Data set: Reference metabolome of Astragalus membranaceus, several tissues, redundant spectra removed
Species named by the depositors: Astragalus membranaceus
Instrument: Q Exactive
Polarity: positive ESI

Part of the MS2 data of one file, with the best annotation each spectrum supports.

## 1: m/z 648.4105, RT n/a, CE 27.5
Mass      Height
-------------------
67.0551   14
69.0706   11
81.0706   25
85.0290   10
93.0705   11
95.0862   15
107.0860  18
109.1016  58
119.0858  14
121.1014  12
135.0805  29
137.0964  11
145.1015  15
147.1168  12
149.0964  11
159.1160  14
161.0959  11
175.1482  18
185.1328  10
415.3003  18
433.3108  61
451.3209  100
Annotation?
Likely formula C36H54O9 ([M+NH4]+, ion C36H58NO9+).
Annotated peaks: m/z 67.0551 C5H7+; m/z 69.0706 C5H9+; m/z 81.0706 C6H9+; m/z 85.0290 C4H5O2+; m/z 93.0705 C7H9+; m/z 95.0862 C7H11+; m/z 107.0860 C8H11+; m/z 109.1016 C8H13+; m/z 119.0858 C9H11+; m/z 121.1014 C9H13+; m/z 135.0805 C9H11O+; m/z 137.0964 C9H13O+; m/z 145.1015 C11H13+; m/z 147.1168 C11H15+; m/z 149.0964 C10H13O+; m/z 161.0959 C11H13O+; m/z 175.1482 C13H19+; m/z 185.1328 C14H17+; m/z 451.3209 C30H43O3+ (C6H15NO6 lost)

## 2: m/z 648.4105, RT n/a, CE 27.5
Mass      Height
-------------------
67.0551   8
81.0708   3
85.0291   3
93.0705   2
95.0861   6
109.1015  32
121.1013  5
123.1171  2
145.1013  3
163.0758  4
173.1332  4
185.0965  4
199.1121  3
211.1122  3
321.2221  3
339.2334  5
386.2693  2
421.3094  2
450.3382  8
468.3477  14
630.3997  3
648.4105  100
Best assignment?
Ion formula C36H58NO9+; adduct and structure open.
Annotated peaks: m/z 67.0551 C5H7+; m/z 81.0708 C6H9+; m/z 85.0291 C4H5O2+; m/z 93.0705 C7H9+; m/z 95.0861 C7H11+; m/z 109.1015 C8H13+; m/z 121.1013 C9H13+; m/z 123.1171 C9H15+; m/z 145.1013 C11H13+; m/z 163.0758 C10H11O2+; m/z 173.1332 C13H17+; m/z 185.0965 C13H13O+; m/z 199.1121 C14H15O+; m/z 211.1122 C15H15O+; m/z 321.2221 C23H29O+; m/z 339.2334 C23H31O2+; m/z 386.2693 C24H36NO3+; m/z 421.3094 C29H41O2+; m/z 450.3382 C30H44NO2+ (C6H14O7 lost); m/z 468.3477 C30H46NO3+ (C6H12O6 lost); m/z 630.3997 C36H56NO8+ (H2O lost); m/z 648.4105 C36H58NO9+ precursor

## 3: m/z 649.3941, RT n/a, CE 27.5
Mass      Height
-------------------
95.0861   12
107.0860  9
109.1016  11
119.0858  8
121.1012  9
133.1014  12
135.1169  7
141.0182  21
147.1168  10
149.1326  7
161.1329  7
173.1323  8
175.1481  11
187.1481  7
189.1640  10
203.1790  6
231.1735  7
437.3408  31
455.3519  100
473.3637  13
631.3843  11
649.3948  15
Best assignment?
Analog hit: Monoglucuronylglycyrrhetinic acid | CC1(C(=O)O)CCC2(C)CCC3(C)C(=CC(=O)C4C5(C)CCC(OC6OC(C(=O)O)C(O)C(O)C6O)C(C)(C)C5CCC43C)C2C1 | [M+H]+ | delta +2.0157 | +H2. Formula C36H56O10, [M+H]+. Treat the relationship as a lead only.
Annotated peaks: m/z 95.0861 C7H11+; m/z 107.0860 C8H11+; m/z 109.1016 C8H13+; m/z 119.0858 C9H11+; m/z 121.1012 C9H13+; m/z 133.1014 C10H13+; m/z 135.1169 C10H15+; m/z 147.1168 C11H15+; m/z 149.1326 C11H17+; m/z 161.1329 C12H17+; m/z 173.1323 C13H17+; m/z 175.1481 C13H19+; m/z 187.1481 C14H19+; m/z 189.1640 C14H21+; m/z 437.3408 C30H45O2+; m/z 455.3519 C30H47O3+ (C6H10O7 lost); m/z 473.3637 C30H49O4+ (C6H8O6 lost); m/z 649.3948 C36H57O10+ precursor

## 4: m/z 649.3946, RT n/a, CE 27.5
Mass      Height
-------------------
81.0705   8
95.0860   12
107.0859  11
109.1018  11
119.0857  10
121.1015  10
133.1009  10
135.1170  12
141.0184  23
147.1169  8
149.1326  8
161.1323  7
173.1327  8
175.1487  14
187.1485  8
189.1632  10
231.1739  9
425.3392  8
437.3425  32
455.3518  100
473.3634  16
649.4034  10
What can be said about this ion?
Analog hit: Monoglucuronylglycyrrhetinic acid | CC1(C(=O)O)CCC2(C)CCC3(C)C(=CC(=O)C4C5(C)CCC(OC6OC(C(=O)O)C(O)C(O)C6O)C(C)(C)C5CCC43C)C2C1 | [M+H]+ | delta +2.0157 | +H2. So [M+H]+ of C36H56O10. The scaffold is a hypothesis.
Annotated peaks: m/z 81.0705 C6H9+; m/z 95.0860 C7H11+; m/z 107.0859 C8H11+; m/z 109.1018 C8H13+; m/z 119.0857 C9H11+; m/z 121.1015 C9H13+; m/z 133.1009 C10H13+; m/z 135.1170 C10H15+; m/z 147.1169 C11H15+; m/z 149.1326 C11H17+; m/z 161.1323 C12H17+; m/z 173.1327 C13H17+; m/z 175.1487 C13H19+; m/z 187.1485 C14H19+; m/z 189.1632 C14H21+; m/z 437.3425 C30H45O2+; m/z 455.3518 C30H47O3+ (C6H10O7 lost); m/z 473.3634 C30H49O4+ (C6H8O6 lost); m/z 649.4034 C36H57O10+ precursor

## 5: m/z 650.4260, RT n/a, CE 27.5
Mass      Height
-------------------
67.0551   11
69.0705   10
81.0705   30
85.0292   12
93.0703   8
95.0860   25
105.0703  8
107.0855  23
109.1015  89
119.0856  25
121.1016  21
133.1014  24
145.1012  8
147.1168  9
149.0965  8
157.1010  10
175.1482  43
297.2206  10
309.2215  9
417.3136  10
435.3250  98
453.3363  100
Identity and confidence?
Likely formula C36H56O9 ([M+NH4]+, ion C36H60NO9+).
Annotated peaks: m/z 67.0551 C5H7+; m/z 69.0705 C5H9+; m/z 81.0705 C6H9+; m/z 85.0292 C4H5O2+; m/z 93.0703 C7H9+; m/z 95.0860 C7H11+; m/z 105.0703 C8H9+; m/z 107.0855 C8H11+; m/z 109.1015 C8H13+; m/z 119.0856 C9H11+; m/z 121.1016 C9H13+; m/z 133.1014 C10H13+; m/z 145.1012 C11H13+; m/z 147.1168 C11H15+; m/z 149.0965 C10H13O+; m/z 157.1010 C12H13+; m/z 175.1482 C13H19+; m/z 309.2215 C22H29O+; m/z 453.3363 C30H45O3+ (C6H15NO6 lost)

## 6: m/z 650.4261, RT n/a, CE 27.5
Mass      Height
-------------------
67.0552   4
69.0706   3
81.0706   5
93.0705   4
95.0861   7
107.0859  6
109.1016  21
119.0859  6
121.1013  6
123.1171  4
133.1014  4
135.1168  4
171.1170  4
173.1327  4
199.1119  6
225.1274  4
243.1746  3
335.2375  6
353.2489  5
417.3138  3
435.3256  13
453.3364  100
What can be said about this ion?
Likely formula C36H56O9 ([M+NH4]+, ion C36H60NO9+).
Annotated peaks: m/z 67.0552 C5H7+; m/z 81.0706 C6H9+; m/z 95.0861 C7H11+; m/z 107.0859 C8H11+; m/z 109.1016 C8H13+; m/z 119.0859 C9H11+; m/z 121.1013 C9H13+; m/z 123.1171 C9H15+; m/z 135.1168 C10H15+; m/z 173.1327 C13H17+; m/z 199.1119 C14H15O+; m/z 335.2375 C24H31O+; m/z 353.2489 C24H33O2+; m/z 453.3364 C30H45O3+ (C6H15NO6 lost)

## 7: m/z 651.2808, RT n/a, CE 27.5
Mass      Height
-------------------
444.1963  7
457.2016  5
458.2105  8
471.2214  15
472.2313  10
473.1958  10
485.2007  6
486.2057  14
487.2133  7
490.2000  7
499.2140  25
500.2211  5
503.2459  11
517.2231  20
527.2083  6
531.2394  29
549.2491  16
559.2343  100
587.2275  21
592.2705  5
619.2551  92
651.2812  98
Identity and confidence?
Likely formula C37H38N4O7 ([M+H]+, ion C37H39N4O7+). Likely class: Tetrapyrroles and derivatives.
Ranked candidates for C37H38N4O7 [M+H]+: 13% Petasiphyll A, C=Cc1c(C)c2cc3nc(c4c5[nH]c(cc6nc(cc1[nH]2)C(C=O)=C6CC)c(C)c5C(=O)C4(OC)C(=O)OC)C(CCC(=O)OC)C3C; 5% C=Cc1c(C)c2cc3nc(c(C(=O)C(=O)OC)c4nc(cc5[nH]c(cc1[nH]2)c(C)c5CC)C(C)=C4C(=O)OC)C(CCC(=O)OC)=C3C (in silico); 82% other
Annotated peaks: m/z 444.1963 C31H26NO2+; m/z 471.2214 C33H29NO2+•; m/z 472.2313 C24H32N4O6+•; m/z 473.1958 C29H29O6+ (C8H10N4O lost); m/z 485.2007 C36H25N2+ (CH14N2O7 lost); m/z 503.2459 C32H31N4O2+ (C5H8O5 lost); m/z 527.2083 C32H31O7+ (C5H8N4 lost); m/z 549.2491 C33H33N4O4+ (C4H6O3 lost); m/z 559.2343 C34H31N4O4+ (C3H8O3 lost); m/z 619.2551 C36H35N4O6+ (CH4O lost); m/z 651.2812 C37H39N4O7+ precursor

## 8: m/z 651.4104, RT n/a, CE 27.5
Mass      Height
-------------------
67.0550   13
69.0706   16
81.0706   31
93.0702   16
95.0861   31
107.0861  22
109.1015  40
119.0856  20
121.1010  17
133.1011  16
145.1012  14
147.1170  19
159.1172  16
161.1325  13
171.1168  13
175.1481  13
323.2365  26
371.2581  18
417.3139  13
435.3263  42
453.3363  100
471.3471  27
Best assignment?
Ion formula C36H59O10+; adduct and structure open.
Annotated peaks: m/z 67.0550 C5H7+; m/z 69.0706 C5H9+; m/z 81.0706 C6H9+; m/z 93.0702 C7H9+; m/z 95.0861 C7H11+; m/z 107.0861 C8H11+; m/z 109.1015 C8H13+; m/z 119.0856 C9H11+; m/z 121.1010 C9H13+; m/z 133.1011 C10H13+; m/z 145.1012 C11H13+; m/z 147.1170 C11H15+; m/z 159.1172 C12H15+; m/z 161.1325 C12H17+; m/z 171.1168 C13H15+; m/z 175.1481 C13H19+; m/z 323.2365 C23H31O+; m/z 371.2581 C24H35O3+; m/z 453.3363 C30H45O3+ (C6H14O7 lost); m/z 471.3471 C30H47O4+ (C6H12O6 lost)

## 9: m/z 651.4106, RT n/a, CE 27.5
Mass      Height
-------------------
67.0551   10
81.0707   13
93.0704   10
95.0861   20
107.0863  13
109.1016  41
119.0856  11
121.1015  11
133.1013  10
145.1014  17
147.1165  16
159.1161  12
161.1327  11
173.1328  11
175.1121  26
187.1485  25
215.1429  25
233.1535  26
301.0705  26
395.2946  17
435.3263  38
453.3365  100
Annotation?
Ion formula C36H59O10+; adduct and structure open.
Annotated peaks: m/z 67.0551 C5H7+; m/z 81.0707 C6H9+; m/z 93.0704 C7H9+; m/z 95.0861 C7H11+; m/z 107.0863 C8H11+; m/z 109.1016 C8H13+; m/z 119.0856 C9H11+; m/z 121.1015 C9H13+; m/z 133.1013 C10H13+; m/z 145.1014 C11H13+; m/z 147.1165 C11H15+; m/z 161.1327 C12H17+; m/z 173.1328 C13H17+; m/z 175.1121 C12H15O+; m/z 187.1485 C14H19+; m/z 215.1429 C15H19O+; m/z 233.1535 C15H21O2+; m/z 301.0705 C16H13O6+; m/z 395.2946 C27H39O2+; m/z 453.3365 C30H45O3+ (C6H14O7 lost)

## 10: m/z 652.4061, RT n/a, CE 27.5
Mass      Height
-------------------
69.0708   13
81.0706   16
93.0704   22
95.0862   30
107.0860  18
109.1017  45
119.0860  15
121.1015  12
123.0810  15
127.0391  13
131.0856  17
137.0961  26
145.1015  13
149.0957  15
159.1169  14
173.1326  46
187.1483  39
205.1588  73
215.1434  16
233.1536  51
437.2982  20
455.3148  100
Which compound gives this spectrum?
Tentative composition C35H58NO10+.
Annotated peaks: m/z 69.0708 C5H9+; m/z 81.0706 C6H9+; m/z 93.0704 C7H9+; m/z 95.0862 C7H11+; m/z 107.0860 C8H11+; m/z 109.1017 C8H13+; m/z 119.0860 C9H11+; m/z 121.1015 C9H13+; m/z 123.0810 C8H11O+; m/z 127.0391 C6H7O3+; m/z 131.0856 C10H11+; m/z 137.0961 C9H13O+; m/z 145.1015 C11H13+; m/z 149.0957 C10H13O+; m/z 159.1169 C12H15+; m/z 173.1326 C13H17+; m/z 187.1483 C14H19+; m/z 205.1588 C14H21O+; m/z 215.1434 C15H19O+; m/z 233.1536 C15H21O2+; m/z 455.3148 C29H43O4+ (C6H15NO6 lost)

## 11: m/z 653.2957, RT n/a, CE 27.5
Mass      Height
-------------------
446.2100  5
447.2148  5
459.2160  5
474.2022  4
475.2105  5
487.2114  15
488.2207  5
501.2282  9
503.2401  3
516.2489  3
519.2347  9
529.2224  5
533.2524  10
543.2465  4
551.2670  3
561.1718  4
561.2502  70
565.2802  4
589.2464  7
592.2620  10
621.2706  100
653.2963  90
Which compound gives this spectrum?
Likely formula C37H40N4O7 ([M+H]+, ion C37H41N4O7+). Likely class: Tetrapyrroles and derivatives.
Ranked candidates for C37H40N4O7 [M+H]+: 14% C=Cc1c2[nH]c(c1C)C=C1N=C(C(=C(O)C(=O)OC)C3=NC(=CC4=NC(=C2)C(C)=C4CC)C(C)=C3C(=O)OC)C(CCC(=O)OC)C1C; 8% C=Cc1c(C)c2cc3nc(c4c5nc(cc6[nH]c(cc1[nH]2)c(C)c6CC)C(C)=C5C(=O)OC4(OC)C(=O)OC)C(CCC(=O)OC)C3C; 78% other
Annotated peaks: m/z 447.2148 C23H31N2O7+; m/z 474.2022 C27H28N3O5+ (C10H13NO2 lost); m/z 487.2114 C30H31O6+ (C7H10N4O lost); m/z 529.2224 C32H33O7+ (C5H8N4 lost); m/z 561.2502 C34H33N4O4+ (C3H8O3 lost); m/z 589.2464 C35H33N4O5+ (C2H8O2 lost); m/z 621.2706 C36H37N4O6+ (CH4O lost); m/z 653.2963 C37H41N4O7+ precursor

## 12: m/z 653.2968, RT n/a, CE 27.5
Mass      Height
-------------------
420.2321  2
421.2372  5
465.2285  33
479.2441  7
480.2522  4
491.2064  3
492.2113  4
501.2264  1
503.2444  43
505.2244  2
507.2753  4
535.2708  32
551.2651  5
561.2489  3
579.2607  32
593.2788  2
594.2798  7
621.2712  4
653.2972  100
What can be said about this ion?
Likely formula C37H40N4O7 ([M+H]+, ion C37H41N4O7+). Likely class: Tetrapyrroles and derivatives.
Ranked candidates for C37H40N4O7 [M+H]+: 30% C=Cc1c(C)c2cc3nc(c4c5nc(cc6[nH]c(cc1[nH]2)c(C)c6CC)C(C)=C5C(=O)OC4(OC)C(=O)OC)C(CCC(=O)OC)C3C; 24% C=Cc1c2[nH]c(c1C)C=C1N=C(C(=C(O)C(=O)OC)C3=NC(=CC4=NC(=C2)C(C)=C4CC)C(C)=C3C(=O)OC)C(CCC(=O)OC)C1C; 3% CCC1=C(C=O)c2cc3[nH]c(cc4nc(c5c6[nH]c(cc1n2)c(C)c6C(=O)C5(OC)C(=O)OC)C(CCC(=O)OC)C4C)c(C)c3CC (in silico); 43% other
Annotated peaks: m/z 420.2321 C30H30NO+; m/z 421.2372 C27H33O4+; m/z 491.2064 C29H31O7+ (C8H10N4 lost); m/z 551.2651 C33H35N4O4+ (C4H6O3 lost); m/z 561.2489 C34H33N4O4+ (C3H8O3 lost); m/z 579.2607 C34H35N4O5+ (C3H6O2 lost); m/z 621.2712 C36H37N4O6+ (CH4O lost); m/z 653.2972 C37H41N4O7+ precursor

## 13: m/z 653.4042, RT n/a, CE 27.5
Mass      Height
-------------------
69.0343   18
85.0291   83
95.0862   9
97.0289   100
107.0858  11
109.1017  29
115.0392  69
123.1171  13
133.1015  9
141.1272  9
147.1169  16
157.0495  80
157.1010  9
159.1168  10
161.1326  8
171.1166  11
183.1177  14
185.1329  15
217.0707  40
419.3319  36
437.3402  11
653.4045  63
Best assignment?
Tentative composition C39H57O8+.
Annotated peaks: m/z 69.0343 C4H5O+; m/z 85.0291 C4H5O2+; m/z 95.0862 C7H11+; m/z 97.0289 C5H5O2+; m/z 107.0858 C8H11+; m/z 109.1017 C8H13+; m/z 115.0392 C5H7O3+; m/z 123.1171 C9H15+; m/z 133.1015 C10H13+; m/z 141.1272 C9H17O+; m/z 147.1169 C11H15+; m/z 157.0495 C7H9O4+; m/z 157.1010 C12H13+; m/z 159.1168 C12H15+; m/z 161.1326 C12H17+; m/z 171.1166 C13H15+; m/z 183.1177 C14H15+; m/z 185.1329 C14H17+; m/z 217.0707 C9H13O6+; m/z 419.3319 C30H43O+; m/z 653.4045 C39H57O8+ precursor

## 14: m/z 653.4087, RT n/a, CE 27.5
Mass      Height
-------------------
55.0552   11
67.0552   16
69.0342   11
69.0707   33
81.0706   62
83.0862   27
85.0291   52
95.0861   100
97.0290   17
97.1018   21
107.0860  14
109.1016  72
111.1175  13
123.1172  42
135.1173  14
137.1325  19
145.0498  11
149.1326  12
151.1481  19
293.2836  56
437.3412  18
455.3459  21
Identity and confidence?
Likely formula C32H60O13 ([M+H]+, ion C32H61O13+).
Annotated peaks: m/z 55.0552 C4H7+; m/z 67.0552 C5H7+; m/z 69.0342 C4H5O+; m/z 69.0707 C5H9+; m/z 81.0706 C6H9+; m/z 83.0862 C6H11+; m/z 85.0291 C4H5O2+; m/z 95.0861 C7H11+; m/z 97.0290 C5H5O2+; m/z 97.1018 C7H13+; m/z 107.0860 C8H11+; m/z 109.1016 C8H13+; m/z 111.1175 C8H15+; m/z 123.1172 C9H15+; m/z 135.1173 C10H15+; m/z 137.1325 C10H17+; m/z 145.0498 C6H9O4+; m/z 149.1326 C11H17+; m/z 151.1481 C11H19+; m/z 293.2836 C20H37O+

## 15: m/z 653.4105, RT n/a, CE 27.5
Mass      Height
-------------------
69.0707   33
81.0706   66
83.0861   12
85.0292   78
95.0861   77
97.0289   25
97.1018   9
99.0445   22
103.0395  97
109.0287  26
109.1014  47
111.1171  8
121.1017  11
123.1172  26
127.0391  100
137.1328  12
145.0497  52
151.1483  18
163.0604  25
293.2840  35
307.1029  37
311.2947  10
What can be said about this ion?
Ion formula C32H61O13+; adduct and structure open.
Annotated peaks: m/z 69.0707 C5H9+; m/z 81.0706 C6H9+; m/z 83.0861 C6H11+; m/z 85.0292 C4H5O2+; m/z 95.0861 C7H11+; m/z 97.0289 C5H5O2+; m/z 97.1018 C7H13+; m/z 99.0445 C5H7O2+; m/z 103.0395 C4H7O3+; m/z 109.0287 C6H5O2+; m/z 109.1014 C8H13+; m/z 111.1171 C8H15+; m/z 121.1017 C9H13+; m/z 123.1172 C9H15+; m/z 127.0391 C6H7O3+; m/z 137.1328 C10H17+; m/z 145.0497 C6H9O4+; m/z 151.1483 C11H19+; m/z 163.0604 C6H11O5+; m/z 293.2840 C20H37O+; m/z 307.1029 C12H19O9+; m/z 311.2947 C20H39O2+

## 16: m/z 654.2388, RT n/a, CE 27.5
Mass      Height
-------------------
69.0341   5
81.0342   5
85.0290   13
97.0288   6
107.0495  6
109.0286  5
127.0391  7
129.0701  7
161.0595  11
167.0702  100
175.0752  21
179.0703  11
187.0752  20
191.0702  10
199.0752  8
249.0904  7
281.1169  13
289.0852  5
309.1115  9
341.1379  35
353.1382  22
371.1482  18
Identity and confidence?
Likely formula C30H36O15 ([M+NH4]+, ion C30H40NO15+). Likely class: 2-arylbenzofuran flavonoids.
Annotated peaks: m/z 69.0341 C4H5O+; m/z 81.0342 C5H5O+; m/z 85.0290 C4H5O2+; m/z 97.0288 C5H5O2+; m/z 107.0495 C7H7O+; m/z 109.0286 C6H5O2+; m/z 127.0391 C6H7O3+; m/z 129.0701 C10H9+; m/z 161.0595 C10H9O2+; m/z 167.0702 C9H11O3+; m/z 175.0752 C11H11O2+; m/z 179.0703 C10H11O3+; m/z 187.0752 C12H11O2+; m/z 191.0702 C11H11O3+; m/z 199.0752 C13H11O2+; m/z 281.1169 C18H17O3+; m/z 341.1379 C20H21O5+; m/z 353.1382 C21H21O5+; m/z 371.1482 C21H23O6+

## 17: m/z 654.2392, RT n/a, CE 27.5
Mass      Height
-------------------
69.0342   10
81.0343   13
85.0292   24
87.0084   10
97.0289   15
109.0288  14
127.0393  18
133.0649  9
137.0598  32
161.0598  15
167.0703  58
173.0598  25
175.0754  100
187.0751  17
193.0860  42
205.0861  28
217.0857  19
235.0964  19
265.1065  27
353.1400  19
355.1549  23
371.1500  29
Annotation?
Likely formula C30H36O15 ([M+NH4]+, ion C30H40NO15+).
Annotated peaks: m/z 69.0342 C4H5O+; m/z 81.0343 C5H5O+; m/z 85.0292 C4H5O2+; m/z 87.0084 C3H3O3+; m/z 97.0289 C5H5O2+; m/z 109.0288 C6H5O2+; m/z 127.0393 C6H7O3+; m/z 133.0649 C9H9O+; m/z 137.0598 C8H9O2+; m/z 161.0598 C10H9O2+; m/z 167.0703 C9H11O3+; m/z 173.0598 C11H9O2+; m/z 175.0754 C11H11O2+; m/z 187.0751 C12H11O2+; m/z 193.0860 C11H13O3+; m/z 205.0861 C12H13O3+; m/z 217.0857 C13H13O3+; m/z 235.0964 C13H15O4+; m/z 265.1065 C14H17O5+; m/z 353.1400 C21H21O5+; m/z 355.1549 C21H23O5+; m/z 371.1500 C21H23O6+

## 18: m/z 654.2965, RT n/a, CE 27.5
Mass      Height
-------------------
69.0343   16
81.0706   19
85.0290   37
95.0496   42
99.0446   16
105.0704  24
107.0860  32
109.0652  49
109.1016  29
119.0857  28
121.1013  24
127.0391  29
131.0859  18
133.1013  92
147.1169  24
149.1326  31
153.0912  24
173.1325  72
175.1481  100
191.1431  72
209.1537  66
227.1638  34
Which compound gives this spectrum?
Likely formula C28H44O16 ([M+NH4]+, ion C28H48NO16+).
Annotated peaks: m/z 69.0343 C4H5O+; m/z 81.0706 C6H9+; m/z 85.0290 C4H5O2+; m/z 95.0496 C6H7O+; m/z 99.0446 C5H7O2+; m/z 105.0704 C8H9+; m/z 107.0860 C8H11+; m/z 109.0652 C7H9O+; m/z 109.1016 C8H13+; m/z 119.0857 C9H11+; m/z 121.1013 C9H13+; m/z 127.0391 C6H7O3+; m/z 131.0859 C10H11+; m/z 133.1013 C10H13+; m/z 147.1169 C11H15+; m/z 149.1326 C11H17+; m/z 153.0912 C9H13O2+; m/z 173.1325 C13H17+; m/z 175.1481 C13H19+; m/z 191.1431 C13H19O+; m/z 209.1537 C13H21O2+; m/z 227.1638 C13H23O3+

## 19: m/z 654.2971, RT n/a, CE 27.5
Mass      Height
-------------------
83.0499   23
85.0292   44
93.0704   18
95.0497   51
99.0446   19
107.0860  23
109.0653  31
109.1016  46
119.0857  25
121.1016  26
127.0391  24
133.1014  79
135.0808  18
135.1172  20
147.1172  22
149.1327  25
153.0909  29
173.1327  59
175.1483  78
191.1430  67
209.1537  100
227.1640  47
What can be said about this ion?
Likely formula C28H44O16 ([M+NH4]+, ion C28H48NO16+).
Annotated peaks: m/z 83.0499 C5H7O+; m/z 85.0292 C4H5O2+; m/z 93.0704 C7H9+; m/z 95.0497 C6H7O+; m/z 99.0446 C5H7O2+; m/z 107.0860 C8H11+; m/z 109.0653 C7H9O+; m/z 109.1016 C8H13+; m/z 119.0857 C9H11+; m/z 121.1016 C9H13+; m/z 127.0391 C6H7O3+; m/z 133.1014 C10H13+; m/z 135.0808 C9H11O+; m/z 135.1172 C10H15+; m/z 147.1172 C11H15+; m/z 149.1327 C11H17+; m/z 153.0909 C9H13O2+; m/z 173.1327 C13H17+; m/z 175.1483 C13H19+; m/z 191.1430 C13H19O+; m/z 209.1537 C13H21O2+; m/z 227.1640 C13H23O3+

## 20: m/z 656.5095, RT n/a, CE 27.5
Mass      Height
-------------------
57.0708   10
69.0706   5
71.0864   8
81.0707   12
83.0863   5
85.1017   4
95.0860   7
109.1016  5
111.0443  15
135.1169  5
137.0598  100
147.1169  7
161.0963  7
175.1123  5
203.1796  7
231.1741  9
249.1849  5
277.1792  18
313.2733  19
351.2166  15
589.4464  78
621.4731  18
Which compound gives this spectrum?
Likely formula C37H66O8 ([M+NH4]+, ion C37H70NO8+).
Annotated peaks: m/z 57.0708 C4H9+; m/z 69.0706 C5H9+; m/z 71.0864 C5H11+; m/z 81.0707 C6H9+; m/z 83.0863 C6H11+; m/z 85.1017 C6H13+; m/z 95.0860 C7H11+; m/z 109.1016 C8H13+; m/z 111.0443 C6H7O2+; m/z 135.1169 C10H15+; m/z 137.0598 C8H9O2+; m/z 147.1169 C11H15+; m/z 161.0963 C11H13O+; m/z 175.1123 C12H15O+; m/z 203.1796 C15H23+; m/z 231.1741 C16H23O+; m/z 249.1849 C16H25O2+; m/z 313.2733 C19H37O3+; m/z 351.2166 C20H31O5+; m/z 589.4464 C36H61O6+ (CH9NO2 lost); m/z 621.4731 C37H65O7+ (H2O + NH3 lost)

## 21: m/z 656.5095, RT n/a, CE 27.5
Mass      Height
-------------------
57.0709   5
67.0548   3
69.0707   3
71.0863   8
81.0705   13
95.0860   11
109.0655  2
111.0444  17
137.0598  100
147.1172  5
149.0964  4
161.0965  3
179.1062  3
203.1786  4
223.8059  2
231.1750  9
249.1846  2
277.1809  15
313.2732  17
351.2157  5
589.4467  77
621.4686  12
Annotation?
Likely formula C37H66O8 ([M+NH4]+, ion C37H70NO8+).
Annotated peaks: m/z 57.0709 C4H9+; m/z 71.0863 C5H11+; m/z 81.0705 C6H9+; m/z 95.0860 C7H11+; m/z 111.0444 C6H7O2+; m/z 137.0598 C8H9O2+; m/z 147.1172 C11H15+; m/z 149.0964 C10H13O+; m/z 231.1750 C16H23O+; m/z 277.1809 C17H25O3+; m/z 313.2732 C19H37O3+; m/z 589.4467 C36H61O6+ (CH9NO2 lost)

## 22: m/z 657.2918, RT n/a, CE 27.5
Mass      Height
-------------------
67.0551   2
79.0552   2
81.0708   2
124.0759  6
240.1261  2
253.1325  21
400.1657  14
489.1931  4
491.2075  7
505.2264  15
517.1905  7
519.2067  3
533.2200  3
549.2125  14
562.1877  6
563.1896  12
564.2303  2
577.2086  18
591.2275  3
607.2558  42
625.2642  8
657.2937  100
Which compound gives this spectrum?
Likely formula C36H40N4O8 ([M+H]+, ion C36H41N4O8+). Likely class: Tetrapyrroles and derivatives.
Annotated peaks: m/z 67.0551 C5H7+; m/z 79.0552 C6H7+; m/z 81.0708 C6H9+; m/z 124.0759 C7H10NO+; m/z 400.1657 C24H22N3O3+; m/z 489.1931 C29H29O7+ (C7H12N4O lost); m/z 505.2264 C33H31NO4+•; m/z 517.1905 C33H27NO5+•; m/z 549.2125 C29H31N3O8+•; m/z 577.2086 C33H29N4O6+ (C3H12O2 lost); m/z 607.2558 C35H35N4O6+ (CH6O2 lost); m/z 657.2937 C36H41N4O8+ precursor

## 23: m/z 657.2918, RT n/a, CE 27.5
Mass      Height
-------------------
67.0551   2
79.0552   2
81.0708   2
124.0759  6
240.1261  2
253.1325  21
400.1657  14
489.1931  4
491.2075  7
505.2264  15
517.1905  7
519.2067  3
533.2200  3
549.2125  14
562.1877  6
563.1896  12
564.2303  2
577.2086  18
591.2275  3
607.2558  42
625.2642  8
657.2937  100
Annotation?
Likely formula C36H40N4O8 ([M+H]+, ion C36H41N4O8+). Likely class: Tetrapyrroles and derivatives.
Annotated peaks: m/z 67.0551 C5H7+; m/z 79.0552 C6H7+; m/z 81.0708 C6H9+; m/z 124.0759 C7H10NO+; m/z 400.1657 C24H22N3O3+; m/z 489.1931 C29H29O7+ (C7H12N4O lost); m/z 505.2264 C33H31NO4+•; m/z 517.1905 C33H27NO5+•; m/z 549.2125 C29H31N3O8+•; m/z 577.2086 C33H29N4O6+ (C3H12O2 lost); m/z 607.2558 C35H35N4O6+ (CH6O2 lost); m/z 657.2937 C36H41N4O8+ precursor

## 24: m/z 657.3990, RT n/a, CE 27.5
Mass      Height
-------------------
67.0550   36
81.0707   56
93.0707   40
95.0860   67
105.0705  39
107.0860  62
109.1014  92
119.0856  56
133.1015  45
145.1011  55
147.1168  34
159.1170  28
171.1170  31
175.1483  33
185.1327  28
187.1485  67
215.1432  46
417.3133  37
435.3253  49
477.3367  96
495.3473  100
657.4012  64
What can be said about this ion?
Ion formula C38H57O9+; adduct and structure open.
Annotated peaks: m/z 67.0550 C5H7+; m/z 81.0707 C6H9+; m/z 93.0707 C7H9+; m/z 95.0860 C7H11+; m/z 105.0705 C8H9+; m/z 107.0860 C8H11+; m/z 109.1014 C8H13+; m/z 119.0856 C9H11+; m/z 133.1015 C10H13+; m/z 145.1011 C11H13+; m/z 147.1168 C11H15+; m/z 159.1170 C12H15+; m/z 171.1170 C13H15+; m/z 175.1483 C13H19+; m/z 185.1327 C14H17+; m/z 187.1485 C14H19+; m/z 215.1432 C15H19O+; m/z 435.3253 C30H43O2+; m/z 477.3367 C32H45O3+ (C6H12O6 lost); m/z 495.3473 C32H47O4+ (C6H10O5 lost); m/z 657.4012 C38H57O9+ precursor

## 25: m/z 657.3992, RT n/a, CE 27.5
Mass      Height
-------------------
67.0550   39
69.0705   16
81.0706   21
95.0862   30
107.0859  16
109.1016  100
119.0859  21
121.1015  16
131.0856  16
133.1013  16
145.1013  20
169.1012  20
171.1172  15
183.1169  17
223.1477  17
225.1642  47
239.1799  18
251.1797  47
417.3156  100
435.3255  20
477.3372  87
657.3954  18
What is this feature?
Ion formula C38H57O9+; adduct and structure open. Likely class: Prenol lipids.
Annotated peaks: m/z 67.0550 C5H7+; m/z 69.0705 C5H9+; m/z 81.0706 C6H9+; m/z 95.0862 C7H11+; m/z 107.0859 C8H11+; m/z 109.1016 C8H13+; m/z 119.0859 C9H11+; m/z 121.1015 C9H13+; m/z 131.0856 C10H11+; m/z 133.1013 C10H13+; m/z 145.1013 C11H13+; m/z 169.1012 C13H13+; m/z 171.1172 C13H15+; m/z 183.1169 C14H15+; m/z 223.1477 C17H19+; m/z 225.1642 C17H21+; m/z 239.1799 C18H23+; m/z 251.1797 C19H23+; m/z 417.3156 C30H41O+; m/z 435.3255 C30H43O2+; m/z 477.3372 C32H45O3+ (C6H12O6 lost); m/z 657.3954 C38H57O9+ precursor
